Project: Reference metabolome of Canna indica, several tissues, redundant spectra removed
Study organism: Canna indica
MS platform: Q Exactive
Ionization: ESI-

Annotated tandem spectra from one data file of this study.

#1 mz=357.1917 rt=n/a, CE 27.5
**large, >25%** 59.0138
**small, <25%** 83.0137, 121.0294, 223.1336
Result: Ion formula C18H29O7-; adduct and structure open. Estimated probability 0.99.
Peaks: 59.0138 = C2H3O2-; 83.0137 = C4H3O2-; 121.0294 = C7H5O2-

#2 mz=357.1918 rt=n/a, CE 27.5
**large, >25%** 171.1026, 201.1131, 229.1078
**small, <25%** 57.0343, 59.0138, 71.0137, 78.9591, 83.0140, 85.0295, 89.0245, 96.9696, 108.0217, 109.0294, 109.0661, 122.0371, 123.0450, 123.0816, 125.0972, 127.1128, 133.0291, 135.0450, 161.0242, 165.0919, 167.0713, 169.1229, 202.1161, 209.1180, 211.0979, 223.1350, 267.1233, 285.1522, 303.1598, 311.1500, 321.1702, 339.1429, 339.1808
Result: Ion C18H29O7-, likely [M-H]- of C18H30O7; structure open. Estimated probability 0.95.
Peaks: 57.0343 = C3H5O-; 59.0138 = C2H3O2-; 71.0137 = C3H3O2-; 83.0140 = C4H3O2-; 85.0295 = C4H5O2-; 89.0245 = C3H5O3-; 109.0661 = C7H9O-; 123.0450 = C7H7O2-; 123.0816 = C8H11O-; 125.0972 = C8H13O-; 127.1128 = C8H15O-; 133.0291 = C8H5O2-; 135.0450 = C8H7O2-; 161.0242 = C9H5O3-; 167.0713 = C9H11O3-; 171.1026 = C9H15O3-; 201.1131 = C10H17O4-; 211.0979 = C11H15O4-; 223.1350 = C13H19O3-

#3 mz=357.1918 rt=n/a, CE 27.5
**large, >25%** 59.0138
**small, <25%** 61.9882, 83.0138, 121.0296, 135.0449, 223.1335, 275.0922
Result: Ion formula C18H29O7-; adduct and structure open. Estimated probability 0.99.
Peaks: 59.0138 = C2H3O2-; 83.0138 = C4H3O2-; 121.0296 = C7H5O2-

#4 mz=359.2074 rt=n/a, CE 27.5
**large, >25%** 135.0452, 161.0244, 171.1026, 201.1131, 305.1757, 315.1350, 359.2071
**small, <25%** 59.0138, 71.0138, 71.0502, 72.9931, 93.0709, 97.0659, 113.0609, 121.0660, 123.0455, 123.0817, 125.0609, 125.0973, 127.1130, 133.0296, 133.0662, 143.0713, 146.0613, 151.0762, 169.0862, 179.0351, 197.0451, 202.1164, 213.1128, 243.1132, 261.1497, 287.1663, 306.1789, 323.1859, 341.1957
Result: Ion C18H31O7-, likely [M-H]- of C18H32O7; structure open. Estimated probability 0.99.
Peaks: 59.0138 = C2H3O2-; 71.0138 = C3H3O2-; 71.0502 = C4H7O-; 72.9931 = C2HO3-; 93.0709 = C7H9-; 97.0659 = C6H9O-; 113.0609 = C6H9O2-; 121.0660 = C8H9O-; 123.0455 = C7H7O2-; 123.0817 = C8H11O-; 125.0609 = C7H9O2-; 125.0973 = C8H13O-; 127.1130 = C8H15O-; 133.0296 = C8H5O2-; 133.0662 = C9H9O-; 135.0452 = C8H7O2-; 143.0713 = C7H11O3-; 151.0762 = C9H11O2-; 161.0244 = C9H5O3-; 171.1026 = C9H15O3-; 179.0351 = C9H7O4-; 201.1131 = C10H17O4-; 261.1497 = C16H21O3- loss of C2H10O4; 287.1663 = C18H23O3- loss of H8O4; 359.2071 = C18H31O7- precursor

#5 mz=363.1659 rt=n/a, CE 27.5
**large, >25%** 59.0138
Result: Best ion formula, uncertain: C16H27O9-. Estimated probability 0.78.
Peaks: 59.0138 = C2H3O2-

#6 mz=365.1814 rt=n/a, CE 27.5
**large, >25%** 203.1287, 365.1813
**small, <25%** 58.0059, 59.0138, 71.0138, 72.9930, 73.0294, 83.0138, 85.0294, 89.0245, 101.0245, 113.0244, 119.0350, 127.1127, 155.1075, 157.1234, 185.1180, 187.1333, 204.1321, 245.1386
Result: Ion C16H29O9-, likely [M-H]- of C16H30O9; structure open. Estimated probability 0.99.
Peaks: 59.0138 = C2H3O2-; 71.0138 = C3H3O2-; 72.9930 = C2HO3-; 73.0294 = C3H5O2-; 83.0138 = C4H3O2-; 85.0294 = C4H5O2-; 89.0245 = C3H5O3-; 101.0245 = C4H5O3-; 113.0244 = C5H5O3-; 119.0350 = C4H7O4-; 127.1127 = C8H15O-; 157.1234 = C9H17O2-; 203.1287 = C10H19O4-; 365.1813 = C16H29O9- precursor

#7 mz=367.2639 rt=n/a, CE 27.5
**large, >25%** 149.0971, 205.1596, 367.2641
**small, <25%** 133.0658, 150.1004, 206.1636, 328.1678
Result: Ion C25H35O2-, likely [M-H]- of C25H36O2; structure open. Estimated probability 1.00.
Peaks: 133.0658 = C9H9O-; 149.0971 = C10H13O-; 205.1596 = C14H21O-; 367.2641 = C25H35O2- precursor
Structure candidates for C25H36O2 [M-H]-, most likely first: CC(C)(C)CC(C)(C)c1ccc(O)c(Cc2cc(C(C)(C)C)ccc2O)c1 (in silico) 18%; CC(C)(C)c1cc(Cc2cccc(C(C)(C)C)c2O)c(O)c(C(C)(C)C)c1 4%; CC(C)(C)c1ccc(O)c(Cc2cc(C(C)(C)C)cc(C(C)(C)C)c2O)c1 (in silico) 3%; something else 75%

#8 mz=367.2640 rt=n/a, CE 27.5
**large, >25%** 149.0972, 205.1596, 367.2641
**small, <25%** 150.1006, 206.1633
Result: Ion C25H35O2-, likely [M-H]- of C25H36O2; structure open. Estimated probability 1.00.
Peaks: 149.0972 = C10H13O-; 205.1596 = C14H21O-; 367.2641 = C25H35O2- precursor
Structure candidates for C25H36O2 [M-H]-, most likely first: CC(C)(C)CC(C)(C)c1ccc(O)c(Cc2cc(C(C)(C)C)ccc2O)c1 (in silico) 18%; CC(C)(C)c1cc(Cc2cccc(C(C)(C)C)c2O)c(O)c(C(C)(C)C)c1 4%; CC(C)(C)c1ccc(O)c(Cc2cc(C(C)(C)C)cc(C(C)(C)C)c2O)c1 (in silico) 3%; something else 75%

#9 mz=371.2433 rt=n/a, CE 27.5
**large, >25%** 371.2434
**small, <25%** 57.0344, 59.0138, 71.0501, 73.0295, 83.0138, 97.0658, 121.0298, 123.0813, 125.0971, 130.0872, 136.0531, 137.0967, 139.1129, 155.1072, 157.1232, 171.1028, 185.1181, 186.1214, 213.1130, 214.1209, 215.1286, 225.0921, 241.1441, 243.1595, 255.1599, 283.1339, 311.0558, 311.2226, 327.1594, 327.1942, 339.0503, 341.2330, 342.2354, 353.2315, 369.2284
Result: Ion formula C20H35O6-; adduct and structure open. Estimated probability 0.99.
Peaks: 57.0344 = C3H5O-; 59.0138 = C2H3O2-; 71.0501 = C4H7O-; 73.0295 = C3H5O2-; 83.0138 = C4H3O2-; 97.0658 = C6H9O-; 121.0298 = C7H5O2-; 123.0813 = C8H11O-; 125.0971 = C8H13O-; 137.0967 = C9H13O-; 139.1129 = C9H15O-; 157.1232 = C9H17O2-; 171.1028 = C9H15O3-; 185.1181 = C10H17O3-; 371.2434 = C20H35O6- precursor

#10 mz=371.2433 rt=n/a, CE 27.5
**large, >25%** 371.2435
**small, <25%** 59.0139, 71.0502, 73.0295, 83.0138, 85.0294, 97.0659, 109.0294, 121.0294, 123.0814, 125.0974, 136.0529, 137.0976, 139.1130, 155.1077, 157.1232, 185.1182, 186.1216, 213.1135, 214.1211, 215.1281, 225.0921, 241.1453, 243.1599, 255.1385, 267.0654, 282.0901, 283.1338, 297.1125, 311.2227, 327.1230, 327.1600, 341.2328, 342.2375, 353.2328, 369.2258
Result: Ion formula C20H35O6-; adduct and structure open. Estimated probability 0.99.
Peaks: 59.0139 = C2H3O2-; 83.0138 = C4H3O2-; 85.0294 = C4H5O2-; 97.0659 = C6H9O-; 121.0294 = C7H5O2-; 123.0814 = C8H11O-; 125.0974 = C8H13O-; 137.0976 = C9H13O-; 139.1130 = C9H15O-; 155.1077 = C9H15O2-; 157.1232 = C9H17O2-; 185.1182 = C10H17O3-; 213.1135 = C11H17O4-; 371.2435 = C20H35O6- precursor

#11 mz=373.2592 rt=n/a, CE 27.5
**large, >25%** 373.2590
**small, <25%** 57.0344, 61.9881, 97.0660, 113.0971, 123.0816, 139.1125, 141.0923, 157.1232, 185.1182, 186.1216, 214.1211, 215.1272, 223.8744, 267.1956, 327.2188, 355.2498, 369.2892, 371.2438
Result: Ion formula C20H37O6-; adduct and structure open. Estimated probability 1.00.
Peaks: 57.0344 = C3H5O-; 97.0660 = C6H9O-; 113.0971 = C7H13O-; 123.0816 = C8H11O-; 139.1125 = C9H15O-; 141.0923 = C8H13O2-; 157.1232 = C9H17O2-; 185.1182 = C10H17O3-; 327.2188 = C18H31O5- loss of C2H6O; 355.2498 = C20H35O5- loss of H2O; 373.2590 = C20H37O6- precursor

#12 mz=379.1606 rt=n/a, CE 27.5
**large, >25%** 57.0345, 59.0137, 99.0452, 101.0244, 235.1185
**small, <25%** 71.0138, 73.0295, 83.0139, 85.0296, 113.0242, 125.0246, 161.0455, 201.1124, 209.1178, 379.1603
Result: Ion C16H27O10-, likely [M-H]- of C16H28O10; structure open. Estimated probability 0.99.
Peaks: 57.0345 = C3H5O-; 59.0137 = C2H3O2-; 71.0138 = C3H3O2-; 73.0295 = C3H5O2-; 83.0139 = C4H3O2-; 85.0296 = C4H5O2-; 99.0452 = C5H7O2-; 101.0244 = C4H5O3-; 125.0246 = C6H5O3-; 161.0455 = C6H9O5-; 379.1603 = C16H27O10- precursor
Structure candidates for C16H28O10 [M-H]-, most likely first: CCC(C)OC1OC(COC(=O)CC(C)(O)CC(=O)O)C(O)C(O)C1O (in silico) 12%; CC(C)COC1OC(COC(=O)CC(C)(O)CC(=O)O)C(O)C(O)C1O (in silico) 5%; something else 83%

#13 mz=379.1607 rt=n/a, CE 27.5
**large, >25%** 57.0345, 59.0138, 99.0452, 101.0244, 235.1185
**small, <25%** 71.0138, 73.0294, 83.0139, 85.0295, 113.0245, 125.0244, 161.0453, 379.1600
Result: Ion C16H27O10-, likely [M-H]- of C16H28O10; structure open. Estimated probability 0.99.
Peaks: 57.0345 = C3H5O-; 59.0138 = C2H3O2-; 71.0138 = C3H3O2-; 73.0294 = C3H5O2-; 85.0295 = C4H5O2-; 99.0452 = C5H7O2-; 101.0244 = C4H5O3-; 113.0245 = C5H5O3-; 125.0244 = C6H5O3-; 161.0453 = C6H9O5-; 379.1600 = C16H27O10- precursor
Structure candidates for C16H28O10 [M-H]-, most likely first: CCC(C)OC1OC(COC(=O)CC(C)(O)CC(=O)O)C(O)C(O)C1O (in silico) 12%; CC(C)COC1OC(COC(=O)CC(C)(O)CC(=O)O)C(O)C(O)C1O (in silico) 5%; something else 83%

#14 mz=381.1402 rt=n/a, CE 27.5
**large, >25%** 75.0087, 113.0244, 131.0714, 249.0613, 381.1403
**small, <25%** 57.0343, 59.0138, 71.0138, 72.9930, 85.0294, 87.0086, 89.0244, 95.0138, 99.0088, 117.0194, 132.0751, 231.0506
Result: Ion formula C15H25O11-; adduct and structure open. Estimated probability 0.98.
Peaks: 59.0138 = C2H3O2-; 71.0138 = C3H3O2-; 72.9930 = C2HO3-; 75.0087 = C2H3O3-; 85.0294 = C4H5O2-; 87.0086 = C3H3O3-; 89.0244 = C3H5O3-; 95.0138 = C5H3O2-; 99.0088 = C4H3O3-; 113.0244 = C5H5O3-; 131.0714 = C6H11O3-; 381.1403 = C15H25O11- precursor

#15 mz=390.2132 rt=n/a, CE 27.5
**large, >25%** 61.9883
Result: Ion formula C18H32NO8-; adduct and structure open. Estimated probability 0.90.

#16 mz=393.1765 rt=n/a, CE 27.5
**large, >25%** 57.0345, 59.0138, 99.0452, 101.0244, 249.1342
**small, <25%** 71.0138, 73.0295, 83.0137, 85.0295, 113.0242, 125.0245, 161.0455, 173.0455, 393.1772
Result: Ion C17H29O10-, likely [M-H]- of C17H30O10; structure open. Estimated probability 0.99.
Peaks: 57.0345 = C3H5O-; 59.0138 = C2H3O2-; 71.0138 = C3H3O2-; 73.0295 = C3H5O2-; 83.0137 = C4H3O2-; 85.0295 = C4H5O2-; 99.0452 = C5H7O2-; 101.0244 = C4H5O3-; 113.0242 = C5H5O3-; 125.0245 = C6H5O3-; 161.0455 = C6H9O5-; 173.0455 = C7H9O5-; 393.1772 = C17H29O10- precursor
Structure candidates for C17H30O10 [M-H]-, most likely first: CCCC(C)OC1OC(COC(=O)CC(C)(O)CC(=O)O)C(O)C(O)C1O 34%; CC(C)CCOC1OC(COC(=O)CC(C)(O)CC(=O)O)C(O)C(O)C1O (in silico) 3%; something else 63%

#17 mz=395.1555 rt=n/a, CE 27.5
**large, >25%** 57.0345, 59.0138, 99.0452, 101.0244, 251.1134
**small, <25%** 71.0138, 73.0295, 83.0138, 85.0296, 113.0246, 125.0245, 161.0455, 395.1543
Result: Ion formula C16H27O11-; adduct and structure open. Estimated probability 1.00.
Peaks: 57.0345 = C3H5O-; 59.0138 = C2H3O2-; 71.0138 = C3H3O2-; 73.0295 = C3H5O2-; 83.0138 = C4H3O2-; 85.0296 = C4H5O2-; 99.0452 = C5H7O2-; 101.0244 = C4H5O3-; 113.0246 = C5H5O3-; 125.0245 = C6H5O3-; 161.0455 = C6H9O5-; 395.1543 = C16H27O11- precursor

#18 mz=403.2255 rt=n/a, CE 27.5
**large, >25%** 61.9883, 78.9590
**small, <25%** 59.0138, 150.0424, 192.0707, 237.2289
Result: No confident match or formula.
